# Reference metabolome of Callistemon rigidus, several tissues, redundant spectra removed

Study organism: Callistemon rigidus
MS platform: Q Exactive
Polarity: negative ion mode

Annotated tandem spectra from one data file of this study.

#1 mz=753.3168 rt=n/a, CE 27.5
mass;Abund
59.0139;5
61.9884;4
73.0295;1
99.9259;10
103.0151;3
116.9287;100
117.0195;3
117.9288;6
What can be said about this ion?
Unassigned.

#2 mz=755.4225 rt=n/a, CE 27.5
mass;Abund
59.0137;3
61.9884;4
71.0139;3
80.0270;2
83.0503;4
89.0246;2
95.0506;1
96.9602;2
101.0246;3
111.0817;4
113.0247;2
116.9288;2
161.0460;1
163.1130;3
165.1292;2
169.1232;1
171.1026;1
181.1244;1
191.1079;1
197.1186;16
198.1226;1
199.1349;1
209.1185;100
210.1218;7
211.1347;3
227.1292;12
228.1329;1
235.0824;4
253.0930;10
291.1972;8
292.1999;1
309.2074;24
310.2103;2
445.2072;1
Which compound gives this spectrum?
No annotation.

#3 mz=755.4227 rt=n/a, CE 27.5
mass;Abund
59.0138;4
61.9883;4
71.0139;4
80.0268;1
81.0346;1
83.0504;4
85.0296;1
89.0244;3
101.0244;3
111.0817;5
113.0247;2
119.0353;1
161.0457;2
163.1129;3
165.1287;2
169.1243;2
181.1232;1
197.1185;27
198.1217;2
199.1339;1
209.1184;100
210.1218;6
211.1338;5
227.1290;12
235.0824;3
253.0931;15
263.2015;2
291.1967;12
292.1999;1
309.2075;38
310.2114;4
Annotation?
Unknown.

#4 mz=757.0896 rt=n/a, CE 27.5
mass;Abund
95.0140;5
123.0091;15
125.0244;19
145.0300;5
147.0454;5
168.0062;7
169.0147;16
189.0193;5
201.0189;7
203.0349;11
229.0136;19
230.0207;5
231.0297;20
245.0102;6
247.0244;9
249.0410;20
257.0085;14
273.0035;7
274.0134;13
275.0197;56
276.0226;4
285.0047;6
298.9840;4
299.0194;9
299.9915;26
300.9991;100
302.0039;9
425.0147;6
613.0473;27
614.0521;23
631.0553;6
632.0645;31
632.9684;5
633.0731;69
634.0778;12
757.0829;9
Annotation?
C33H25O21-; most likely C33H26O21 as [M-H]-. No structure assigned.
Fragment ions: 757.0829 precursor; 633.0731 C27H21O18-; 632.0645 C27H20O18-•; 613.0473 C27H17O17-; 275.0197 C13H7O7-; 249.0410 C12H9O6-; 247.0244 C12H7O6-; 231.0297 C12H7O5-; 203.0349 C11H7O4-; 169.0147 C7H5O5-; 147.0454 C9H7O2-; 145.0300 C9H5O2-; 125.0244 C6H5O3-; 95.0140 C5H3O2-

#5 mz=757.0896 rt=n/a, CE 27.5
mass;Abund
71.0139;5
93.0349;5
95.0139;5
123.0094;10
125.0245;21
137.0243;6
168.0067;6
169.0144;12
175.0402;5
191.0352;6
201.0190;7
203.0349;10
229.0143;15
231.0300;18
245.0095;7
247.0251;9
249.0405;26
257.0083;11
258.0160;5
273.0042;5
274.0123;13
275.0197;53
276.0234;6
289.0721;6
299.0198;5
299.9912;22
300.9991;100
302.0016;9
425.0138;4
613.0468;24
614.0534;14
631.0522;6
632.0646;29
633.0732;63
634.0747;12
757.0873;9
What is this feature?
C33H25O21-; most likely C33H26O21 as [M-H]-. No structure assigned.
Fragment ions: 757.0873 precursor; 633.0732 C27H21O18-; 632.0646 C27H20O18-•; 613.0468 C27H17O17-; 289.0721 C15H13O6-; 275.0197 C13H7O7-; 249.0405 C12H9O6-; 247.0251 C12H7O6-; 231.0300 C12H7O5-; 203.0349 C11H7O4-; 191.0352 C10H7O4-; 175.0402 C10H7O3-; 169.0144 C7H5O5-; 137.0243 C7H5O3-; 125.0245 C6H5O3-; 95.0139 C5H3O2-; 93.0349 C6H5O-; 71.0139 C3H3O2-

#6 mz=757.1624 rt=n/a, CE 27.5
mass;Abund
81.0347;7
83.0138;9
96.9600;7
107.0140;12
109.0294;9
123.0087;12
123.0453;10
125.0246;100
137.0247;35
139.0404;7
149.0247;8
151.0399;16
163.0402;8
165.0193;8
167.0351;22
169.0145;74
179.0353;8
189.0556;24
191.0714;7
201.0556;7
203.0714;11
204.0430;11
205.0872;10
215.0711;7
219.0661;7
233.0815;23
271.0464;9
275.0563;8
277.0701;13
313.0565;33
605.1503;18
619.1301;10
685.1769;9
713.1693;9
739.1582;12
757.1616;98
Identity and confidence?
C35H33O19-; most likely C35H34O19 as [M-H]-. No structure assigned.
Fragment ions: 757.1616 precursor; 685.1769 C33H33O16- (C2O3 lost); 619.1301 C28H27O16-; 605.1503 C28H29O15-; 313.0565 C13H13O9-; 275.0563 C14H11O6-; 271.0464 C11H11O8-; 233.0815 C13H13O4-; 219.0661 C12H11O4-; 215.0711 C13H11O3-; 205.0872 C12H13O3-; 204.0430 C11H8O4-•; 203.0714 C12H11O3-; 201.0556 C12H9O3-; 191.0714 C11H11O3-; 189.0556 C11H9O3-; 179.0353 C9H7O4-; 169.0145 C7H5O5-; 167.0351 C8H7O4-; 165.0193 C8H5O4-; 163.0402 C9H7O3-; 151.0399 C8H7O3-; 149.0247 C8H5O3-; 139.0404 C7H7O3-; 137.0247 C7H5O3-; 125.0246 C6H5O3-; 123.0453 C7H7O2-; 109.0294 C6H5O2-; 83.0138 C4H3O2-; 81.0347 C5H5O-

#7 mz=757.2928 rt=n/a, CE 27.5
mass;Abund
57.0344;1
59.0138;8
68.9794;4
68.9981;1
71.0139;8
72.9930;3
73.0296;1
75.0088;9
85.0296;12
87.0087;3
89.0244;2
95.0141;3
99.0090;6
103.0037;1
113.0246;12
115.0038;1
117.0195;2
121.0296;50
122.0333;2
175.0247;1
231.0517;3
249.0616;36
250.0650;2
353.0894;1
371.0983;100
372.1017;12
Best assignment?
Best ion formula, uncertain: C35H49O18-.
Fragment ions: 371.0983 C16H19O10-; 249.0616 C9H13O8-; 121.0296 C7H5O2-; 113.0246 C5H5O3-; 99.0090 C4H3O3-; 85.0296 C4H5O2-; 75.0088 C2H3O3-; 71.0139 C3H3O2-; 59.0138 C2H3O2-

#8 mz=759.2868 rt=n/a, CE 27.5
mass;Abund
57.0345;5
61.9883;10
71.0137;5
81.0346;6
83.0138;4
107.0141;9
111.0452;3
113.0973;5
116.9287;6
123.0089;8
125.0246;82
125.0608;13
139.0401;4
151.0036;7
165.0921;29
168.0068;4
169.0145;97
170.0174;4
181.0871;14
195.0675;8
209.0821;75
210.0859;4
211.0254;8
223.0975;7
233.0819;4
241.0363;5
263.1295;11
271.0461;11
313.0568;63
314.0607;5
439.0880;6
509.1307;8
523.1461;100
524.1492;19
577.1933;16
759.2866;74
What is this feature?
C38H47O16-; most likely C38H48O16 as [M-H]-. No structure assigned.
Fragment ions: 759.2866 precursor; 577.1933 C28H33O13-; 523.1461 C24H27O13-; 509.1307 C23H25O13-; 439.0880 C19H19O12-; 313.0568 C13H13O9-; 271.0461 C11H11O8-; 263.1295 C15H19O4-; 241.0363 C10H9O7-; 223.0975 C12H15O4-; 211.0254 C9H7O6-; 209.0821 C11H13O4-; 195.0675 C10H11O4-; 181.0871 C10H13O3-; 169.0145 C7H5O5-; 165.0921 C10H13O2-; 125.0608 C7H9O2-; 125.0246 C6H5O3-; 113.0973 C7H13O-; 81.0346 C5H5O-; 71.0137 C3H3O2-; 57.0345 C3H5O-

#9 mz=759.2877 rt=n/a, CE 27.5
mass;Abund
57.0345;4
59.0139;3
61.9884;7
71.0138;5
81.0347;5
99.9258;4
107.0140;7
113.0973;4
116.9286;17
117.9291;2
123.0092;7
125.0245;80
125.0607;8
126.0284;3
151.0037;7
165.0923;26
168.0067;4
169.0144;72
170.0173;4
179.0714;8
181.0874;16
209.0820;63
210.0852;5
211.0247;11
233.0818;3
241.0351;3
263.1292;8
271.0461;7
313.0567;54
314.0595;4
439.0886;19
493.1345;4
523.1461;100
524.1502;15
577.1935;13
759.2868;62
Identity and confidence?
C38H47O16-; most likely C38H48O16 as [M-H]-. No structure assigned.
Fragment ions: 759.2868 precursor; 577.1935 C28H33O13-; 523.1461 C24H27O13-; 439.0886 C19H19O12-; 313.0567 C13H13O9-; 271.0461 C11H11O8-; 263.1292 C15H19O4-; 211.0247 C9H7O6-; 209.0820 C11H13O4-; 181.0874 C10H13O3-; 179.0714 C10H11O3-; 169.0144 C7H5O5-; 165.0923 C10H13O2-; 125.0607 C7H9O2-; 125.0245 C6H5O3-; 81.0347 C5H5O-; 71.0138 C3H3O2-; 57.0345 C3H5O-

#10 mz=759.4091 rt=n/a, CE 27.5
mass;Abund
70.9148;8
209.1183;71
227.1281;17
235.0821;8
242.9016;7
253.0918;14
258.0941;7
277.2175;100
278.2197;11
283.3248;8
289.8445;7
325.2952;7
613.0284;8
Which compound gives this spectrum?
Unknown.

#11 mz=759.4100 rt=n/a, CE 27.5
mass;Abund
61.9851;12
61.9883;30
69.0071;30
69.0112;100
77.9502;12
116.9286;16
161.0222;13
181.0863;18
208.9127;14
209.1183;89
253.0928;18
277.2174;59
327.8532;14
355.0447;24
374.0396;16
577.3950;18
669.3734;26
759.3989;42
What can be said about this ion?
No confident match or formula.

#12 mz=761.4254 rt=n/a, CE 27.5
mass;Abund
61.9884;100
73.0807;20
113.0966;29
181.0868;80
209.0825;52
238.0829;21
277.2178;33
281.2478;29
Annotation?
No confident match or formula.

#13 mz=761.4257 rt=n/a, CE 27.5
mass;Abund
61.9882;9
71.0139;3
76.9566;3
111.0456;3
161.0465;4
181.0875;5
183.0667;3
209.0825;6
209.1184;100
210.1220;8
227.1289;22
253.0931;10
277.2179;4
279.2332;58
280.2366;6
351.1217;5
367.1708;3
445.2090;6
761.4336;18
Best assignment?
Unknown.

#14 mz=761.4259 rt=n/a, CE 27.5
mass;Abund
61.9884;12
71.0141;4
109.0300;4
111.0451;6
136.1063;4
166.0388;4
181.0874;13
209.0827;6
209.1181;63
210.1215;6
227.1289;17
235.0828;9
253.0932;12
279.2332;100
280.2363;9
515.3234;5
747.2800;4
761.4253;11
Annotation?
No confident match or formula.

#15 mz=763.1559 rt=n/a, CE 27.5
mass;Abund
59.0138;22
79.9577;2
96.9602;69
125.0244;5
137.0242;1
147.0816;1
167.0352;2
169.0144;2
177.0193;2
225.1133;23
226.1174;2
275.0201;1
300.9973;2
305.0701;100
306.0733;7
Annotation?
Unknown.

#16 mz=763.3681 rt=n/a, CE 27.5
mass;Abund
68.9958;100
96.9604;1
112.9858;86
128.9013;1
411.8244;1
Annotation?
Not annotated.

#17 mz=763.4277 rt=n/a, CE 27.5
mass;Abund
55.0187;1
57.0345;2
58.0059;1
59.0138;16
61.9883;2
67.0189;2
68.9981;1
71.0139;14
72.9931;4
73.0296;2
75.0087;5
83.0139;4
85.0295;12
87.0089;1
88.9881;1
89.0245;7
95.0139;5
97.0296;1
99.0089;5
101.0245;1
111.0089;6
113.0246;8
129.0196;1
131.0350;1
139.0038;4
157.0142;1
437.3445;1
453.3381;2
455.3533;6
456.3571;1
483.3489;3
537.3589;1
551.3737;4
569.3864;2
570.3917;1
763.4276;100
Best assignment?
[M-H]- of Momordin Ic (C41H64O13); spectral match. CC1(C)CCC2(C(=O)O)CCC3(C)C(=CCC4C5(C)CCC(OC6OC(C(=O)O)C(O)C(OC7OCC(O)C(O)C7O)C6O)C(C)(C)C5CCC43C)C2C1 A positional isomer or stereoisomer could give the same spectrum.
Fragment ions: 763.4276 precursor; 569.3864 C35H53O6-; 551.3737 C35H51O5-; 483.3489 C31H47O4-; 455.3533 C30H47O3-; 453.3381 C30H45O3-; 437.3445 C30H45O2-; 157.0142 C6H5O5-; 131.0350 C5H7O4-; 129.0196 C5H5O4-; 113.0246 C5H5O3-; 111.0089 C5H3O3-; 101.0245 C4H5O3-; 99.0089 C4H3O3-; 97.0296 C5H5O2-; 95.0139 C5H3O2-; 89.0245 C3H5O3-; 87.0089 C3H3O3-; 85.0295 C4H5O2-; 83.0139 C4H3O2-; 75.0087 C2H3O3-; 73.0296 C3H5O2-; 72.9931 C2HO3-; 71.0139 C3H3O2-; 68.9981 C3HO2-; 67.0189 C4H3O-; 59.0138 C2H3O2-; 57.0345 C3H5O-; 55.0187 C3H3O-

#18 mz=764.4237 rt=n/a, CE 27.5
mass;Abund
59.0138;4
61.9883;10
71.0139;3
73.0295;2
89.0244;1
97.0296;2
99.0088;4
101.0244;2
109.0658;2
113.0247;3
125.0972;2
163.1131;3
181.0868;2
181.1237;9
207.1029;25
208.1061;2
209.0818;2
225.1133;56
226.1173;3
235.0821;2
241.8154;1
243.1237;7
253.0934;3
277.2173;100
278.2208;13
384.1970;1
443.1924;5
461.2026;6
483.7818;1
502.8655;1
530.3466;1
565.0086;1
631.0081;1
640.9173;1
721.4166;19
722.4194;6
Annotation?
Unassigned.
